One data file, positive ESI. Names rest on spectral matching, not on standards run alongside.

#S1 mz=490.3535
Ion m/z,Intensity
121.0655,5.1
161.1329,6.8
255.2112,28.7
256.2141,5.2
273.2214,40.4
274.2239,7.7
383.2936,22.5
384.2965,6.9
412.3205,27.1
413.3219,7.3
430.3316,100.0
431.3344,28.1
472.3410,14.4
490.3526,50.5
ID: Likely formula C29H47NO5 ([M+H]+, ion C29H48NO5+). Likely class: Steroids and steroid derivatives. (p = 0.94). Eluted at 6.5 min.
Candidates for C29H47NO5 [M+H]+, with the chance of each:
- CC(=O)OC1CC(CO)CNC12OC1CC3C4CCC5CC(O)CCC5(C)C4CCC3(C)C1C2C (in silico) 0.15
- CC(=O)OC1CCC2(C)C(CCC3C2CCC2(C)C3CC3OC4(NCC(CO)CC4O)C(C)C32)C1 (in silico) 0.03
- other 0.82
Annotated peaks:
- 121.0655 C8H9O+
- 161.1329 C12H17+
- 255.2112 C19H27+
- 273.2214 C19H29O+
- 383.2936 C26H39O2+ (C3H9NO3 lost)
- 412.3205 C27H42NO2+ (C2H6O3 lost)
- 430.3316 C27H44NO3+ (C2H4O2 lost)
- 472.3410 C29H46NO4+ (H2O lost)
- 490.3526 C29H48NO5+ precursor

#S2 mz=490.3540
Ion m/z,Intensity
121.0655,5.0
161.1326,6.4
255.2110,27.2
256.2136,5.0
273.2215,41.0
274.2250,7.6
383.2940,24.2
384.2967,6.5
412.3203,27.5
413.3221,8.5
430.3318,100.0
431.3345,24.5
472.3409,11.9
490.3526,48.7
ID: Likely formula C29H47NO5 ([M+H]+, ion C29H48NO5+). Likely class: Steroids and steroid derivatives. (p = 0.94). Eluted at 6.6 min.
Candidates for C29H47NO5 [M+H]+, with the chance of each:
- CC(=O)OC1CC(CO)CNC12OC1CC3C4CCC5CC(O)CCC5(C)C4CCC3(C)C1C2C (in silico) 0.15
- CC(=O)OC1CCC2(C)C(CCC3C2CCC2(C)C3CC3OC4(NCC(CO)CC4O)C(C)C32)C1 (in silico) 0.03
- other 0.82
Annotated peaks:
- 121.0655 C8H9O+
- 161.1326 C12H17+
- 255.2110 C19H27+
- 273.2215 C19H29O+
- 383.2940 C26H39O2+ (C3H9NO3 lost)
- 412.3203 C27H42NO2+ (C2H6O3 lost)
- 430.3318 C27H44NO3+ (C2H4O2 lost)
- 472.3409 C29H46NO4+ (H2O lost)
- 490.3526 C29H48NO5+ precursor

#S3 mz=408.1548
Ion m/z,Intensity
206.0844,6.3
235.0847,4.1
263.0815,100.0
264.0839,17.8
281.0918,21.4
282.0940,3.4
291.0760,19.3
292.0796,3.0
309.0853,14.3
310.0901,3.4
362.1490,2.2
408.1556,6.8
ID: Likely formula C22H21N3O5 ([M+H]+, ion C22H22N3O5+). (p = 0.92). Eluted at 6.7 min.
Candidates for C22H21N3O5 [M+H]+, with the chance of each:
- CC(C)C(NC(=O)c1cc2c([nH]c3ccccc32)c(-c2ccc(CO)o2)n1)C(=O)O (in silico) 0.23
- other 0.77
Annotated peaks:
- 263.0815 C16H11N2O2+ (C6H11NO3 lost)
- 281.0918 C16H13N2O3+ (C6H9NO2 lost)
- 291.0760 C17H11N2O3+ (C5H11NO2 lost)
- 309.0853 C17H13N2O4+ (C5H9NO lost)
- 408.1556 C22H22N3O5+ precursor

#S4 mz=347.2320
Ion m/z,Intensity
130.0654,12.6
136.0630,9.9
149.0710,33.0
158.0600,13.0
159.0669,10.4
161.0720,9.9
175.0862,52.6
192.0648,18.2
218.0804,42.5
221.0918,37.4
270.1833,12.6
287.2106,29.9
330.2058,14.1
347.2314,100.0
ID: Likely formula C20H30N2O3 ([M+H]+, ion C20H31N2O3+). (p = 0.90). Eluted at 6.9 min.
Annotated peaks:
- 130.0654 C9H8N+
- 136.0630 C7H8N2O+•
- 149.0710 C8H9N2O+ (C12H22O2 lost)
- 158.0600 C10H8NO+ (C10H23NO2 lost)
- 159.0669 C10H9NO+•
- 175.0862 C10H11N2O+ (C10H20O2 lost)
- 192.0648 C10H10NO3+ (C10H21N lost)
- 218.0804 C12H12NO3+ (C8H19N lost)
- 221.0918 C11H13N2O3+ (C9H18 lost)
- 270.1833 C18H24NO+ (C2H7NO2 lost)
- 287.2106 C18H27N2O+ (C2H4O2 lost)
- 330.2058 C20H28NO3+ (NH3 lost)
- 347.2314 C20H31N2O3+ precursor

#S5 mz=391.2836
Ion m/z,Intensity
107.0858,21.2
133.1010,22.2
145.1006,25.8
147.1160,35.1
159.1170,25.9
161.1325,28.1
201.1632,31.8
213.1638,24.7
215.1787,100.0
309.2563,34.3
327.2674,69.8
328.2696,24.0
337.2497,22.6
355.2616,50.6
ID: [M+H]+ of 12-Ketolithocholic acid (C24H38O4); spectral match. CC(CCC(=O)O)C1CCC2C3CCC4CC(O)CCC4(C)C3CC(=O)C12C. (Lipids and lipid-like molecules > Steroids and steroid derivatives). Eluted at 7.0 min.
Annotated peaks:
- 107.0858 C8H11+
- 133.1010 C10H13+
- 145.1006 C11H13+
- 147.1160 C11H15+
- 159.1170 C12H15+
- 161.1325 C12H17+
- 201.1632 C15H21+ (C9H18O4 lost)
- 213.1638 C16H21+ (C8H18O4 lost)
- 215.1787 C16H23+ (C8H16O4 lost)
- 309.2563 C23H33+ (CH6O4 lost)
- 327.2674 C23H35O+ (CH2O2 + H2O lost)
- 355.2616 C24H35O2+ (2 H2O lost)

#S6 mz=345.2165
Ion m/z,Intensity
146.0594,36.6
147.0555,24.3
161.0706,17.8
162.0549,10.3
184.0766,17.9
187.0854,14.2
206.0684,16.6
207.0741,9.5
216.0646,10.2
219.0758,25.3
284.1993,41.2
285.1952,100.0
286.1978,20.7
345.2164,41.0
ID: Likely formula C20H28N2O3 ([M+H]+, ion C20H29N2O3+). (p = 0.84). Eluted at 7.0 min.
Annotated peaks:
- 146.0594 C9H8NO+ (C11H21NO2 lost)
- 147.0555 C8H7N2O+ (C12H22O2 lost)
- 161.0706 C9H9N2O+ (C11H20O2 lost)
- 162.0549 C9H8NO2+ (C11H21NO lost)
- 184.0766 C12H10NO+ (C8H19NO2 lost)
- 187.0854 C11H11N2O+ (C9H18O2 lost)
- 206.0684 C10H10N2O3+•
- 216.0646 C12H10NO3+ (C8H19N lost)
- 219.0758 C11H11N2O3+ (C9H18 lost)
- 284.1993 C19H26NO+ (CH3NO2 lost)
- 285.1952 C18H25N2O+ (C2H4O2 lost)
- 345.2164 C20H29N2O3+ precursor

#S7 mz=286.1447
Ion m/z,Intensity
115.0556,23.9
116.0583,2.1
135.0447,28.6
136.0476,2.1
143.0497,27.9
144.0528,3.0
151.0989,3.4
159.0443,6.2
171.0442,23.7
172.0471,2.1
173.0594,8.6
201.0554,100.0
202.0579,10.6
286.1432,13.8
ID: [M+H]+ of Piperine (C17H19NO3); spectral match. C1Oc2ccc(C=CC=CC(=O)N3CCCCC3)cc2O1. Belongs to Alkaloids and derivatives. Eluted at 7.2 min.
Annotated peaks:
- 135.0447 C8H7O2+ (C9H13NO lost)
- 143.0497 C10H7O+ (C7H13NO2 lost)
- 159.0443 C10H7O2+ (C7H13NO lost)
- 171.0442 C11H7O2+ (C6H13NO lost)
- 173.0594 C11H9O2+ (*C=CC=Cc1ccc2c(c1)OCO2)
- 201.0554 C12H9O3+ (*C(=O)C=CC=Cc1ccc2c(c1)OCO2)
- 286.1432 C17H20NO3+ precursor

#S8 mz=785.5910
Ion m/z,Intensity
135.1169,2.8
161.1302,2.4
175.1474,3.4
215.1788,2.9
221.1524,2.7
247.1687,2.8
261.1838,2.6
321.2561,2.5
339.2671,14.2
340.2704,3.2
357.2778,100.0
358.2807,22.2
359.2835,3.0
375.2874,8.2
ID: The ion is C48H81O8+. Likely class: Steroids and steroid derivatives. (p = 1.00). Eluted at 7.3 min.
Candidates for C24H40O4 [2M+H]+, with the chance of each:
- ChenoDeoxyCholic acid, CC(CCC(=O)O)C1CCC2C3C(O)CC4CC(O)CCC4(C)C3CCC12C 0.30
- Hyodeoxycholic acid, CC(CCC(=O)O)C1CCC2C3CC(O)C4CC(O)CCC4(C)C3CCC12C 0.06
- other 0.64
Annotated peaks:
- 339.2671 C24H35O+
- 357.2778 C24H37O2+
- 375.2874 C24H39O3+

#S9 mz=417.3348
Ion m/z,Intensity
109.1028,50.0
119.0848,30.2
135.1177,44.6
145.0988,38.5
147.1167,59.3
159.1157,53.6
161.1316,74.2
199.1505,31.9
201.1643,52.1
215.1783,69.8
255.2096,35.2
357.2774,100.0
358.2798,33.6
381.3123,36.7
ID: The ion is C27H45O3+. Likely class: Steroids and steroid derivatives. (p = 1.00). Eluted at 7.4 min.
Annotated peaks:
- 119.0848 C9H11+
- 135.1177 C10H15+
- 147.1167 C11H15+
- 159.1157 C12H15+
- 161.1316 C12H17+
- 201.1643 C15H21+
- 215.1783 C16H23+
- 255.2096 C19H27+ (C8H18O3 lost)
- 357.2774 C24H37O2+ (C3H8O lost)
- 381.3123 C27H41O+ (2 H2O lost)

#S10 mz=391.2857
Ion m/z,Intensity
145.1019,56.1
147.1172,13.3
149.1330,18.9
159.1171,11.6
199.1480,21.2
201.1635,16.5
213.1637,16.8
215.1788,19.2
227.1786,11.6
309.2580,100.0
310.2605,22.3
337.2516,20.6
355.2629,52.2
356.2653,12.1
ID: [M+H]+ of 12-Ketolithocholic acid (C24H38O4); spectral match. CC(CCC(=O)O)C1CCC2C3CCC4CC(O)CCC4(C)C3CC(=O)C12C. Belongs to Steroids and steroid derivatives. Eluted at 7.4 min.
Annotated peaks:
- 145.1019 C11H13+
- 147.1172 C11H15+
- 149.1330 C11H17+
- 159.1171 C12H15+
- 199.1480 C15H19+ (C9H20O4 lost)
- 201.1635 C15H21+ (C9H18O4 lost)
- 213.1637 C16H21+ (C8H18O4 lost)
- 215.1788 C16H23+ (C8H16O4 lost)
- 227.1786 C17H23+ (C7H16O4 lost)
- 309.2580 C23H33+ (CH6O4 lost)
- 337.2516 C24H33O+ (3 H2O lost)
- 355.2629 C24H35O2+ (2 H2O lost)

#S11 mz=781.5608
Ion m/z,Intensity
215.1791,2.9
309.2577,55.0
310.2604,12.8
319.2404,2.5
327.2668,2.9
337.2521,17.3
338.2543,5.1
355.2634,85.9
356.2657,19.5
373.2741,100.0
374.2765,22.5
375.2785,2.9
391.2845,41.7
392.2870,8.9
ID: The ion is C48H77O8+. Likely class: Steroids and steroid derivatives. (p = 1.00). Eluted at 7.4 min.
Annotated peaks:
- 309.2577 C23H33+
- 337.2521 C24H33O+
- 355.2634 C24H35O2+
- 373.2741 C24H37O3+
- 391.2845 C24H39O4+

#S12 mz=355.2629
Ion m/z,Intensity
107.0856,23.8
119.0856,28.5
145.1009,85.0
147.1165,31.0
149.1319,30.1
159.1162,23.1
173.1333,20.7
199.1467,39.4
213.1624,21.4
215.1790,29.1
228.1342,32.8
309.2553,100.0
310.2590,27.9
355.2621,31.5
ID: The ion is C24H35O2+. Likely class: Steroids and steroid derivatives. May be an in-source fragment. (p = 1.00). Eluted at 7.4 min.
Annotated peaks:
- 107.0856 C8H11+
- 119.0856 C9H11+
- 145.1009 C11H13+
- 147.1165 C11H15+
- 149.1319 C11H17+
- 159.1162 C12H15+ (C12H20O2 lost)
- 173.1333 C13H17+ (C11H18O2 lost)
- 199.1467 C15H19+ (C9H16O2 lost)
- 213.1624 C16H21+ (C8H14O2 lost)
- 215.1790 C16H23+ (C8H12O2 lost)
- 309.2553 C23H33+ (CH2O2 lost)
- 355.2621 C24H35O2+ precursor

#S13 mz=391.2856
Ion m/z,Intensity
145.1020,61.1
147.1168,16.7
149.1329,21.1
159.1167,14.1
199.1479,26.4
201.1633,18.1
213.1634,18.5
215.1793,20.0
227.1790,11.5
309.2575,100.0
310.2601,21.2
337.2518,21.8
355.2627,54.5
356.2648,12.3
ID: Neutral formula C24H38O4 ([M+H]+); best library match 12-Ketolithocholic acid, SMILES CC(CCC(=O)O)C1CCC2C3CCC4CC(O)CCC4(C)C3CC(=O)C12C. Class: Lipids and lipid-like molecules > Steroids and steroid derivatives. Eluted at 7.4 min.
Annotated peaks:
- 145.1020 C11H13+
- 147.1168 C11H15+
- 149.1329 C11H17+
- 159.1167 C12H15+
- 199.1479 C15H19+ (C9H20O4 lost)
- 201.1633 C15H21+ (C9H18O4 lost)
- 213.1634 C16H21+ (C8H18O4 lost)
- 215.1793 C16H23+ (C8H16O4 lost)
- 227.1790 C17H23+ (C7H16O4 lost)
- 309.2575 C23H33+ (CH6O4 lost)
- 337.2518 C24H33O+ (3 H2O lost)
- 355.2627 C24H35O2+ (2 H2O lost)

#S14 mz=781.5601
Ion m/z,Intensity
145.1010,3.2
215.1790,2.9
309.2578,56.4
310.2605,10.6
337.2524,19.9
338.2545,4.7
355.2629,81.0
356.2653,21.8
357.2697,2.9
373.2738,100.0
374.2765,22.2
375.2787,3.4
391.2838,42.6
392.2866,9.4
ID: The ion is C48H77O8+. Likely class: Steroids and steroid derivatives. (p = 1.00). Eluted at 7.4 min.
Annotated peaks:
- 309.2578 C23H33+
- 337.2524 C24H33O+
- 355.2629 C24H35O2+
- 373.2738 C24H37O3+
- 391.2838 C24H39O4+

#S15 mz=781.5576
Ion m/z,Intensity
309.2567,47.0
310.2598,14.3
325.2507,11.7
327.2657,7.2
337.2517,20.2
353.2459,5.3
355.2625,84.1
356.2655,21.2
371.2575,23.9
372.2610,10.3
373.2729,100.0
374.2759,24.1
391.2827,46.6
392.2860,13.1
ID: The ion is C48H77O8+. Likely class: Steroids and steroid derivatives. (p = 1.00). Eluted at 7.5 min.
Annotated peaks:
- 309.2567 C23H33+
- 325.2507 C23H33O+
- 337.2517 C24H33O+
- 353.2459 C24H33O2+
- 355.2625 C24H35O2+
- 371.2575 C24H35O3+
- 373.2729 C24H37O3+
- 391.2827 C24H39O4+

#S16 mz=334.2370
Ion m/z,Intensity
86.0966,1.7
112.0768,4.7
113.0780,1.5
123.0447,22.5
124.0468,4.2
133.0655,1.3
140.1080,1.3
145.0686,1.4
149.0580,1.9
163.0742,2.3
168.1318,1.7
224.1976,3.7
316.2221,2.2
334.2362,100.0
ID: The ion is C20H32NO3+. (p = 0.95). Eluted at 7.6 min.
Annotated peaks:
- 86.0966 C5H12N+
- 123.0447 C7H7O2+
- 133.0655 C9H9O+
- 163.0742 C10H11O2+ (C10H21NO lost)
- 334.2362 C20H32NO3+ precursor

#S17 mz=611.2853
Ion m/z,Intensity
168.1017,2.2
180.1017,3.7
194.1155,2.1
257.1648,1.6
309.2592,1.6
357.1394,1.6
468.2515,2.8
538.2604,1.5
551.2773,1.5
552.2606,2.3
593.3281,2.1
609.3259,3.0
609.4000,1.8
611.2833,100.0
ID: Unknown. Eluted at 7.6 min.

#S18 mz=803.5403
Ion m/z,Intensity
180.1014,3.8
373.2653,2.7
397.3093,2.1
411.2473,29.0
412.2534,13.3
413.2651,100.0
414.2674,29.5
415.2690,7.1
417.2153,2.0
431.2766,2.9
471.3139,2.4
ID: The ion is C48H76NaO8+. Likely class: Steroids and steroid derivatives. (p = 1.00). Eluted at 7.6 min.
Annotated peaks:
- 413.2651 C24H38NaO4+

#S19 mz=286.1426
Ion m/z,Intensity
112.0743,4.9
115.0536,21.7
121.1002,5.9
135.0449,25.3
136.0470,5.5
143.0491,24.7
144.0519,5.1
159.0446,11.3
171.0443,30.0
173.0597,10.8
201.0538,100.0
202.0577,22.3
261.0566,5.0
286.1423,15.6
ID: Tentative: Piperine (C17H19NO3, [M+H]+), C(=O)(C=CC=Cc1ccc2c(c1)OCO2)N1CCCCC1, or a close isomer. Class: Alkaloids and derivatives. Eluted at 7.7 min.
Annotated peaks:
- 115.0536 C9H7+ (C8H13NO3 lost)
- 135.0449 C8H7O2+ (C9H13NO lost)
- 143.0491 C10H7O+ (C7H13NO2 lost)
- 159.0446 C10H7O2+ (C7H13NO lost)
- 171.0443 C11H7O2+ (C6H13NO lost)
- 173.0597 C11H9O2+ (C6H11NO lost)
- 201.0538 C12H9O3+ (C5H11N lost)
- 286.1423 C17H20NO3+ precursor

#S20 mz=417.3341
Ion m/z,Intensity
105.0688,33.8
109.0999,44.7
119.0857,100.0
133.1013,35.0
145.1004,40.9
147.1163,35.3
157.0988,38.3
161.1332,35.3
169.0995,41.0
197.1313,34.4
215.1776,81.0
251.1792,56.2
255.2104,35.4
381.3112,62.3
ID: The ion is C27H45O3+. Likely class: Steroids and steroid derivatives. (p = 1.00). Eluted at 7.8 min.
Candidates, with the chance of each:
- Calcitriol, C=C1C(=CC=C2CCCC3(C)C2CCC3C(C)CCCC(C)(C)O)CC(O)CC1O as [M+H]+ 0.30
- 7alpha,12alpha,25-Trihydroxy-5beta-cholestan-3-one, CC(CCCC(C)(C)O)C1CCC2C3C(O)CC4CC(=O)CCC4(C)C3CC(O)C12C as [M+H-H2O]+ 0.08
- 7alpha,12alpha,24-trihydroxy-5beta-cholestan-3-one, CC(C)C(O)CCC(C)C1CCC2C3C(O)CC4CC(=O)CCC4(C)C3CC(O)C12C as [M+H-H2O]+ 0.04
- other 0.58
Annotated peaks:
- 105.0688 C8H9+
- 119.0857 C9H11+
- 133.1013 C10H13+
- 145.1004 C11H13+
- 147.1163 C11H15+
- 161.1332 C12H17+
- 197.1313 C15H17+
- 255.2104 C19H27+ (C8H18O3 lost)

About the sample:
Sample origin: Homo sapiens
MS platform: maXis
Material: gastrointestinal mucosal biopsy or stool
Method: aqueous extract, maXis
Title: Human dataset
